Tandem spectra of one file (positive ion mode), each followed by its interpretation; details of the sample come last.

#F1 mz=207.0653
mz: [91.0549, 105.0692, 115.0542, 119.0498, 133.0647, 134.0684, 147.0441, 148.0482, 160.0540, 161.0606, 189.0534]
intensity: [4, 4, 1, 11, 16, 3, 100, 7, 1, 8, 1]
assignment: ["C7H7+ loss of C4H4O4", null, null, "C8H7O+ loss of C3H4O3", "C9H9O+ loss of C2H2O3", null, "C9H7O2+ loss of C2H4O2", null, null, "C10H9O2+ loss of CH2O2", null]
-> Composition C11H11O4+; not identified further. Estimated probability 1.00. Observed at 4.3 min.

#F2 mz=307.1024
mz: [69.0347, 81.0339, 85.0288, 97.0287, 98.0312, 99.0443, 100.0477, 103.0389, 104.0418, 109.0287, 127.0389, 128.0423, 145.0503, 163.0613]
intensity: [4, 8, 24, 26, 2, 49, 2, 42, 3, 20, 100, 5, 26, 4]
assignment: [null, "C5H5O+", "C4H5O2+", "C5H5O2+", null, "C5H7O2+", null, "C4H7O3+", null, "C6H5O2+ loss of C6H14O7", "C6H7O3+ loss of C6H12O6", null, "C6H9O4+ loss of C6H10O5", null]
-> Composition C12H19O9+; not identified further. Estimated probability 1.00. Observed at 3.6 min.
Candidates, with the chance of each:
- CC(O)(CC(=O)O)CC(=O)OCC1OC(O)C(O)C(O)C1O as [M+H-H2O]+, p=0.30
- OCC1=CC(O)C(O)C(OC2C(CO)OC(O)C(O)C2O)O1 as [M+H-H2O]+, p=0.04
- CC(=O)OCC1OC(OC2COC(=O)C2)C(O)C(O)C1O as [M+H]+ (in silico), p=0.04
- other, p=0.62

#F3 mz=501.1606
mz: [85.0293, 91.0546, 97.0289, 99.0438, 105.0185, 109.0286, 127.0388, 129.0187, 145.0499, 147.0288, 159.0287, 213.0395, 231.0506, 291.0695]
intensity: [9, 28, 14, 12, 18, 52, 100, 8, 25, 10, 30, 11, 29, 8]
assignment: ["C4H5O2+", "C7H7+", "C5H5O2+", "C5H7O2+", "C3H5O4+", "C6H5O2+", "C6H7O3+", "C5H5O4+", "C6H9O4+", "C5H7O5+", "C6H7O5+", "C9H9O6+", "C9H11O7+", null]
-> Composition C22H29O13+; not identified further. Estimated probability 0.99. Observed at 4.1 min.

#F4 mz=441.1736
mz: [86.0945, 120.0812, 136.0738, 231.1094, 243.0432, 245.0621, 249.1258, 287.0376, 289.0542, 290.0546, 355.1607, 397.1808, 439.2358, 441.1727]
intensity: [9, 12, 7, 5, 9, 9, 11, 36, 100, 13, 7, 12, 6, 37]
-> Unassigned. Observed at 3.9 min.

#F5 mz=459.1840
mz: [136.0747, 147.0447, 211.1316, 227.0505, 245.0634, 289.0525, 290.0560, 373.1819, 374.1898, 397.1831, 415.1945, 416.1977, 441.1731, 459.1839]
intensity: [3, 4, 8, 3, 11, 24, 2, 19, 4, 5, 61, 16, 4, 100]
assignment: [null, "C9H7O2+", null, null, "C8H14NaO7+", "C9H14NaO9+ loss of C10H18O2", null, "C16H30NaO8+ loss of C3H2O3", null, "C18H30NaO8+ loss of CH2O3", "C18H32NaO9+ loss of CO2", null, "C19H30NaO10+ loss of H2O", "C19H32NaO11+ precursor"]
-> Ion C19H32NaO11+, likely [M+Na]+ of C19H32O11; structure open. Estimated probability 0.92. Observed at 3.5 min.

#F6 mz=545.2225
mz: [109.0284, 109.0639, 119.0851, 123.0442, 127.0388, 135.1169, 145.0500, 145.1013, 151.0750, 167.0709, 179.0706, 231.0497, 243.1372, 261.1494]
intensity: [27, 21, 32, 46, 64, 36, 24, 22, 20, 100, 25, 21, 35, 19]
assignment: ["C6H5O2+", "C7H9O+", "C9H11+", "C7H7O2+", "C6H7O3+", "C10H15+", "C6H9O4+", "C11H13+", "C9H11O2+", "C9H11O3+", "C10H11O3+", "C9H11O7+", "C16H19O2+", "C16H21O3+"]
-> Ion C25H37O13+, likely [M+H]+ of C25H36O13; structure open. Estimated probability 0.79. Observed at 4.2 min.

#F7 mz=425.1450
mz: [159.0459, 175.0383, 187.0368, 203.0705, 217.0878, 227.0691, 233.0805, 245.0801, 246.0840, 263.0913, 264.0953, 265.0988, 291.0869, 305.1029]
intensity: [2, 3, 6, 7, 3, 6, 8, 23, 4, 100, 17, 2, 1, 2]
assignment: [null, null, null, "C12H11O3+", null, null, "C13H13O4+ loss of C7H12O6", "C14H13O4+ loss of C6H12O6", null, "C14H15O5+ loss of C6H10O5", null, null, null, null]
-> Ion C20H25O10+, likely [M+H]+ of C20H24O10; structure open. Estimated probability 0.95. Observed at 3.5 min.

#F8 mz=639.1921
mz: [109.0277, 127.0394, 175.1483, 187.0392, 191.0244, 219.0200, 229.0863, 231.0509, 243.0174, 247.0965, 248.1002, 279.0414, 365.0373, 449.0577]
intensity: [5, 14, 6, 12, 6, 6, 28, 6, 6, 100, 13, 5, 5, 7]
assignment: ["C6H5O2+", "C6H7O3+", "C13H19+", "C11H7O3+", null, null, "C14H13O3+", "C9H11O7+", null, "C14H15O4+", null, null, null, "C16H17O15+ loss of C13H18O"]
-> Ion C29H35O16+, likely [M+H]+ of C29H34O16; structure open. Estimated probability 0.93. Observed at 4.4 min.

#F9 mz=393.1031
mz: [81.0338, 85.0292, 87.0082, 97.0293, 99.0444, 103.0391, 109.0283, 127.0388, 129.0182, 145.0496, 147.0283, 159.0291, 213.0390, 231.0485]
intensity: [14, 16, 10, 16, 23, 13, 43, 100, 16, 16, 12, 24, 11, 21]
assignment: ["C5H5O+", "C4H5O2+", "C3H3O3+", "C5H5O2+", "C5H7O2+", "C4H7O3+", "C6H5O2+", "C6H7O3+", "C5H5O4+", "C6H9O4+", "C5H7O5+", "C6H7O5+", "C9H9O6+ loss of C6H12O6", null]
-> Composition C15H21O12+; not identified further. Estimated probability 0.98. Observed at 4.1 min.

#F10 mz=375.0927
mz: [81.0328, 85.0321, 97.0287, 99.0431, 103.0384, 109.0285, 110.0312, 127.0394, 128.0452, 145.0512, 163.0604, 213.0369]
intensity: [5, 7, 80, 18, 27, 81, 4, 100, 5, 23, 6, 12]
assignment: ["C5H5O+", null, "C5H5O2+", "C5H7O2+", "C4H7O3+", "C6H5O2+", null, "C6H7O3+", null, null, "C6H11O5+", null]
-> Composition C15H19O11+; not identified further. Estimated probability 0.98. Observed at 4.1 min.

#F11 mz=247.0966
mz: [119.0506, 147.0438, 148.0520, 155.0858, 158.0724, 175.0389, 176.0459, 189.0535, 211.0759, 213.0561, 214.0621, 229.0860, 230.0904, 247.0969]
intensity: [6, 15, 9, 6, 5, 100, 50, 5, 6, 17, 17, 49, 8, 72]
assignment: [null, "C9H7O2+ loss of C5H8O2", null, "C12H11+ loss of C2H4O4", null, "C10H7O3+ loss of C4H8O", "C10H8O3+•", null, "C14H11O2+ loss of 2 H2O", null, "C13H10O3+•", "C14H13O3+ loss of H2O", null, "C14H15O4+ precursor"]
-> [M+H]+ of Marmesin (C14H14O4); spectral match. CC(C)(O)C1Cc2cc3ccc(=O)oc3cc2O1. Observed at 3.9 min.

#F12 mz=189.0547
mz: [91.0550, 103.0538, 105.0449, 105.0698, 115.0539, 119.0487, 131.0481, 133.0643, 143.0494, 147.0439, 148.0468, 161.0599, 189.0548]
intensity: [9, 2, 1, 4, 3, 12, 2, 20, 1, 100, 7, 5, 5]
assignment: ["C7H7+ loss of C4H2O3", null, null, "C8H9+ loss of C3O3", null, "C8H7O+ loss of C3H2O2", null, "C9H9O+ loss of C2O2", null, "C9H7O2+ loss of C2H2O", null, "C10H9O2+ loss of CO", "C11H9O3+ precursor"]
-> Composition C11H9O3+; not identified further. Estimated probability 1.00. Observed at 3.7 min.

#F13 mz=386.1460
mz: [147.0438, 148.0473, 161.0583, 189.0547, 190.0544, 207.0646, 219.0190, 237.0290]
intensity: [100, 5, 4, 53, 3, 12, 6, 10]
assignment: ["C9H7O2+", null, null, "C11H9O3+ loss of C6H15NO6", null, "C11H11O4+ loss of C6H13NO5", null, null]
-> Ion C17H24NO9+, likely [M+NH4]+ of C17H20O9; structure open. Estimated probability 0.98. Observed at 3.7 min.
Candidates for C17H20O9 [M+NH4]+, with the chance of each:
- O=C(O)CCc1c(OC2OC(CO)C(O)C(O)C2O)ccc2occc12, p=0.07
- Cnidioside A, O=C(O)CCc1cc2ccoc2cc1OC1OC(CO)C(O)C(O)C1O, p=0.04
- other, p=0.89

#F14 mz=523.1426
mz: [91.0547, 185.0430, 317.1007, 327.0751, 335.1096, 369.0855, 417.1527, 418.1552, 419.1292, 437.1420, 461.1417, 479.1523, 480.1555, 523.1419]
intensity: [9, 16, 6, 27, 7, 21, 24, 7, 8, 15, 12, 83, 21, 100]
assignment: ["C7H7+", "C6H10NaO5+", "C15H18NaO6+", null, "C15H20NaO7+ loss of C7H8O6", null, "C20H26NaO8+ loss of C2H2O5", null, null, "C19H26NaO10+ loss of C3H2O3", "C21H26NaO10+ loss of CH2O3", "C21H28NaO11+ loss of CO2", null, "C22H28NaO13+ precursor"]
-> Ion C22H28NaO13+, likely [M+Na]+ of C22H28O13; structure open. Estimated probability 0.97. Observed at 4.1 min.

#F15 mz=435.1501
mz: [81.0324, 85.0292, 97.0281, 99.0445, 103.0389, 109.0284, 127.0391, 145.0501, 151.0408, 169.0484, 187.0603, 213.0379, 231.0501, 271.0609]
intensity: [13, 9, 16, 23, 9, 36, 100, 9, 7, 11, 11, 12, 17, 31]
assignment: [null, "C4H5O2+", "C5H5O2+", "C5H7O2+", "C4H7O3+", "C6H5O2+", "C6H7O3+", "C6H9O4+", null, null, "C8H11O5+", null, "C9H11O7+", "C15H11O5+ loss of C3H16O7"]
-> Composition C18H27O12+; not identified further. Estimated probability 0.99. Observed at 3.2 min.

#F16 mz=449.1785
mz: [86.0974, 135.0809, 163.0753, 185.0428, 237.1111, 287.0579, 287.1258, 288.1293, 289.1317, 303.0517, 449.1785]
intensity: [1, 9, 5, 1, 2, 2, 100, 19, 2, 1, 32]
assignment: [null, "C9H11O+", "C10H11O2+", null, null, null, "C15H20NaO4+ loss of C6H10O5", null, null, null, "C21H30NaO9+ precursor"]
-> Ion C21H30NaO9+, likely [M+Na]+ of C21H30O9; structure open. Estimated probability 0.93. Observed at 3.8 min.

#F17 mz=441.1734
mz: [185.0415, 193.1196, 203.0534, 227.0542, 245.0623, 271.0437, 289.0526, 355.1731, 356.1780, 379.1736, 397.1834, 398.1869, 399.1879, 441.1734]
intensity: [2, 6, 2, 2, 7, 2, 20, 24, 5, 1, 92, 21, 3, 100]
assignment: [null, "C10H18NaO2+", null, null, "C8H14NaO7+ loss of C11H16O3", null, "C9H14NaO9+ loss of C10H16O", "C16H28NaO7+ loss of C3H2O3", null, null, "C18H30NaO8+ loss of CO2", null, null, "C19H30NaO10+ precursor"]
-> Ion C19H30NaO10+, likely [M+Na]+ of C19H30O10; structure open. Estimated probability 0.96. Observed at 4.3 min.

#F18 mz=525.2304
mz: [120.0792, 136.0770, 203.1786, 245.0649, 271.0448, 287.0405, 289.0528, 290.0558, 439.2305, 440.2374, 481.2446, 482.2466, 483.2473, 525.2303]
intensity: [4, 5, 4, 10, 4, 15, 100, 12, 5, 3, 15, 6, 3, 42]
assignment: [null, null, null, "C10H13O7+", "C11H11O8+", "C11H11O9+", "C9H14NaO9+", null, "C21H36NaO8+ loss of C3H2O3", null, null, null, null, "C24H38NaO11+ precursor"]
-> Ion C24H38NaO11+, likely [M+Na]+ of C24H38O11; structure open. Estimated probability 0.91. Observed at 4.5 min.

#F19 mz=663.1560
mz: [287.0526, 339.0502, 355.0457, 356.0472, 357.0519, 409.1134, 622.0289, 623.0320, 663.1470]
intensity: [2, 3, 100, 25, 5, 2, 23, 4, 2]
assignment: [null, null, "C18H11O8+", null, null, null, null, null, null]
-> Formula C30H30O17 ([M+H]+), rings plus double bonds: 16. No structure assigned. Observed at 3.2 min.

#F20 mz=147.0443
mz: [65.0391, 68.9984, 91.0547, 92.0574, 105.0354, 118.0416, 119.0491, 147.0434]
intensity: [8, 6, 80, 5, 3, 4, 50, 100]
assignment: ["C5H5+ loss of C4H2O2", null, "C7H7+ loss of C2O2", null, null, null, "C8H7O+ loss of CO", "C9H7O2+ precursor"]
-> Composition C9H7O2+; not identified further. Estimated probability 1.00. Observed at 4.3 min.

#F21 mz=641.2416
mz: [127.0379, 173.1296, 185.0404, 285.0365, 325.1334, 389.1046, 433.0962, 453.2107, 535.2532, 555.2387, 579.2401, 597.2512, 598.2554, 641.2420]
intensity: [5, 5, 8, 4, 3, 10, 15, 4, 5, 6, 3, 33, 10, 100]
assignment: [null, null, null, "C13H10NaO6+", null, "C14H22NaO11+", null, null, "C26H40NaO10+ loss of C2H2O5", null, "C27H40NaO12+ loss of CH2O3", "C27H42NaO13+ loss of CO2", null, "C28H42NaO15+ precursor"]
-> Ion C28H42NaO15+, likely [M+Na]+ of C28H42O15; structure open. Estimated probability 0.93. Observed at 4.0 min.
Candidates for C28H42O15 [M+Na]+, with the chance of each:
- CC(CCC1C(CO)=CC(=O)CC1(C)C)OC1OC(COC(=O)CC(=O)O)C(O)C(OC(=O)CC(C)(O)CC(=O)O)C1O, p=0.17
- other, p=0.83

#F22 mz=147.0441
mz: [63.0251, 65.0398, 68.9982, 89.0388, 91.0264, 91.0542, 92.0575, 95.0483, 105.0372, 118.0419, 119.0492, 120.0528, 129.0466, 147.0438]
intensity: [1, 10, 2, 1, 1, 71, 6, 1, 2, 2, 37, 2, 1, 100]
assignment: [null, null, null, null, null, "C7H7+ loss of C2O2", null, null, null, null, "C8H7O+ loss of CO", null, null, "C9H7O2+ precursor"]
-> Composition C9H7O2+; not identified further. Estimated probability 1.00. Observed at 3.7 min.

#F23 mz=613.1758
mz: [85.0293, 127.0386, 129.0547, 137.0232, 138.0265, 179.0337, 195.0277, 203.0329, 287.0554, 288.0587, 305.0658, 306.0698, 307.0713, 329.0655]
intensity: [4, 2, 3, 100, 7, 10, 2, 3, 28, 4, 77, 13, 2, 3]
assignment: [null, null, null, "C7H5O3+", null, "C9H7O4+", null, null, "C15H11O6+", null, "C15H13O7+", null, null, null]
-> Composition C27H33O16+; not identified further. Estimated probability 1.00. Observed at 3.1 min.

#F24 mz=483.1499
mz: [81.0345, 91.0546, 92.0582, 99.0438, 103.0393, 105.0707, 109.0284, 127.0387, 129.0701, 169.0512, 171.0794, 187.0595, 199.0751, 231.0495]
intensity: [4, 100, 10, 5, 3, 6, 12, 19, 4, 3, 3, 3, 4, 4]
assignment: [null, "C7H7+", null, "C5H7O2+", null, "C8H9+", "C6H5O2+", "C6H7O3+", null, null, null, null, null, "C9H11O7+"]
-> Composition C22H27O12+; not identified further. Estimated probability 0.98. Observed at 4.1 min.
Candidates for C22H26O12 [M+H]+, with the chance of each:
- CC(=O)OC1C(COC(=O)CC(=O)O)OC(OCc2ccccc2)C(OC(C)=O)C1OC(C)=O (in silico), p=0.11
- CC(=O)OCC1OC(OC(=O)OCc2ccccc2)C(OC(C)=O)C(OC(C)=O)C1OC(C)=O, p=0.05
- other, p=0.84

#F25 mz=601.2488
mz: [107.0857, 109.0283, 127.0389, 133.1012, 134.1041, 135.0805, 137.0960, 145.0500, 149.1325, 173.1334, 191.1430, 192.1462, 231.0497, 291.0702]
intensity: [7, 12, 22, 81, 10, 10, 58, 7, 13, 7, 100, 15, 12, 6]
assignment: ["C8H11+", "C6H5O2+", "C6H7O3+", "C10H13+", null, "C9H11O+", "C9H13O+", "C6H9O4+", "C11H17+", "C13H17+", "C13H19O+", null, "C9H11O7+", "C11H15O9+"]
-> Ion C28H41O14+, likely [M+H]+ of C28H40O14; structure open. Estimated probability 0.95. Observed at 4.5 min.
Candidates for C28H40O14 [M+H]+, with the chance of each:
- CC1=CC(=O)CC(C)(C)C1C=CC(C)OC1OC(COC(=O)CC(=O)O)C(O)C(OC(=O)CC(C)(O)CC(=O)O)C1O (in silico), p=0.19
- other, p=0.81

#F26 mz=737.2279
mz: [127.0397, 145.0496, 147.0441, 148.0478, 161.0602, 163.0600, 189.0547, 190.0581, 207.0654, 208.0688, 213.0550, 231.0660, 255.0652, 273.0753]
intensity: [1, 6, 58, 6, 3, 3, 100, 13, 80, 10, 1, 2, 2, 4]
assignment: [null, "C6H9O4+", "C9H7O2+", null, null, null, "C11H9O3+", null, "C11H11O4+", null, null, null, null, null]
-> Composition C34H41O18+; not identified further. Estimated probability 0.98. Observed at 3.7 min.

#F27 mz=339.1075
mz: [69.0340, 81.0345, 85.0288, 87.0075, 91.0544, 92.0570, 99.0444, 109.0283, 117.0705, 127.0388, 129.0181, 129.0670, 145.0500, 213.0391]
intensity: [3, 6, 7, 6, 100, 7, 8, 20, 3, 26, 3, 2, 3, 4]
assignment: [null, null, "C4H5O2+", "C3H3O3+", "C7H7+", null, "C5H7O2+", "C6H5O2+", null, "C6H7O3+", null, null, null, null]
-> Composition C16H19O8+; not identified further. Estimated probability 1.00. Observed at 3.6 min.
Candidates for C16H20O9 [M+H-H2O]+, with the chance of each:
- O=C(O)CC(=O)OCC1OC(OCc2ccccc2)C(O)C(O)C1O, p=0.30
- other, p=0.70

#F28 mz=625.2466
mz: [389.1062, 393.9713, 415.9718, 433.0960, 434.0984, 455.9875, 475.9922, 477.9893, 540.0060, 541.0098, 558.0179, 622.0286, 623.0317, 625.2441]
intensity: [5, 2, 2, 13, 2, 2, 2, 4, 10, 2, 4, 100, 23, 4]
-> No annotation. Observed at 4.4 min.

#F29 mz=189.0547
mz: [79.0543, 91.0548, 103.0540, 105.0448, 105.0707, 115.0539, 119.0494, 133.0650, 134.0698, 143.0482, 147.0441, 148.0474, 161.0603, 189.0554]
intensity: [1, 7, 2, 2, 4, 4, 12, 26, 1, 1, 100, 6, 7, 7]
assignment: [null, "C7H7+ loss of C4H2O3", null, null, null, null, "C8H7O+ loss of C3H2O2", "C9H9O+ loss of C2O2", null, null, "C9H7O2+ loss of C2H2O", null, "C10H9O2+ loss of CO", "C11H9O3+ precursor"]
-> Composition C11H9O3+; not identified further. Estimated probability 1.00. Observed at 4.3 min.

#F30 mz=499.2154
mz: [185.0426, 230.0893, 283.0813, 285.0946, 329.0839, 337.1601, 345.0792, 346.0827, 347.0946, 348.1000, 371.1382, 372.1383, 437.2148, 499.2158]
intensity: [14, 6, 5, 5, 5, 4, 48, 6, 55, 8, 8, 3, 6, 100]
assignment: ["C6H10NaO5+", null, "C13H15O7+", "C11H18NaO7+", "C12H18NaO9+ loss of C10H18O2", null, "C12H18NaO10+ loss of C10H18O", null, "C12H20NaO10+ loss of C10H16O", null, null, null, "C21H34NaO8+ loss of CH2O3", "C22H36NaO11+ precursor"]
-> Ion C22H36NaO11+, likely [M+Na]+ of C22H36O11; structure open. Estimated probability 0.94. Observed at 4.0 min.
Candidates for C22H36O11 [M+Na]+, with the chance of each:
- C=CC(C)(CCC=C(C)CO)OC1OC(COC(=O)CC(C)(O)CC(=O)O)C(O)C(O)C1O (in silico), p=0.14
- other, p=0.86

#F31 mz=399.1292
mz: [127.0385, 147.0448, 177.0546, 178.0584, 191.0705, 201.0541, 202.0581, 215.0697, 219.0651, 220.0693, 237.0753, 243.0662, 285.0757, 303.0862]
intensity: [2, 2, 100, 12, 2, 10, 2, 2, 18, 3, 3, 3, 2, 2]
assignment: [null, null, "C10H9O3+", null, null, "C12H9O3+ loss of C6H14O7", null, null, "C12H11O4+ loss of C6H12O6", null, null, null, null, null]
-> Ion C18H23O10+, likely [M+H]+ of C18H22O10; structure open. Estimated probability 0.98. Observed at 3.8 min.
Candidates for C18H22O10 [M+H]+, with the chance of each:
- Picraquassioside A, COc1c(CCC(=O)O)c(OC2OC(CO)C(O)C(O)C2O)cc2occc12, p=0.07
- COc1cc2occc2c(OC2OC(CO)C(O)C(O)C2O)c1CCC(=O)O, p=0.04
- other, p=0.89

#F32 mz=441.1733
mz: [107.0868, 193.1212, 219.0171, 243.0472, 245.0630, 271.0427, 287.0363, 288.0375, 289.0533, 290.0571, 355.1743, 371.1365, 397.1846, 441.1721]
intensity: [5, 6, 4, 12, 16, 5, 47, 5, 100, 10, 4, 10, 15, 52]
assignment: [null, null, null, "C8H12NaO7+ loss of C11H18O3", "C8H14NaO7+ loss of C11H16O3", "C9H12NaO8+ loss of C10H18O2", "C9H12NaO9+ loss of C10H18O", null, "C9H14NaO9+ loss of C10H16O", null, null, null, "C18H30NaO8+ loss of CO2", "C19H30NaO10+ precursor"]
-> Ion C19H30NaO10+, likely [M+Na]+ of C19H30O10; structure open. Estimated probability 0.95. Observed at 3.9 min.
Candidates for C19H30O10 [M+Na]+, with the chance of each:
- CC(C)C1=CC(OC2OC(COC(=O)CC(=O)O)C(O)C(O)C2O)C(C)(O)CC1, p=0.17
- C=CC(C)(O)CCC=C(C)COC1OC(COC(=O)CC(=O)O)C(O)C(O)C1O (in silico), p=0.05
- other, p=0.78

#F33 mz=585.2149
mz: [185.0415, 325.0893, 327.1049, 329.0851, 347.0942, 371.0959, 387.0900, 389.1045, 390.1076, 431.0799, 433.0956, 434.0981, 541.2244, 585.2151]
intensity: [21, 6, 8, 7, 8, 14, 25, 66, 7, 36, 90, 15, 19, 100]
assignment: ["C6H10NaO5+", "C13H18NaO8+", "C13H20NaO8+", "C12H18NaO9+", "C12H20NaO10+", null, "C14H20NaO11+ loss of C11H18O3", "C14H22NaO11+ loss of C11H16O3", null, "C15H20NaO13+ loss of C10H18O", "C15H22NaO13+ loss of C10H16O", null, "C24H38NaO12+ loss of CO2", "C25H38NaO14+ precursor"]
-> Ion C25H38NaO14+, likely [M+Na]+ of C25H38O14; structure open. Estimated probability 0.97. Observed at 4.2 min.

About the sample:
Source given for the study: food metagenome
Instrument: maXis
Sample metadata: method: C18 RP-UHPLC, positive mode, Bruker maXis Impact; material: fig; food type: Fig_raw; setting: food; extract: ethanol
Study: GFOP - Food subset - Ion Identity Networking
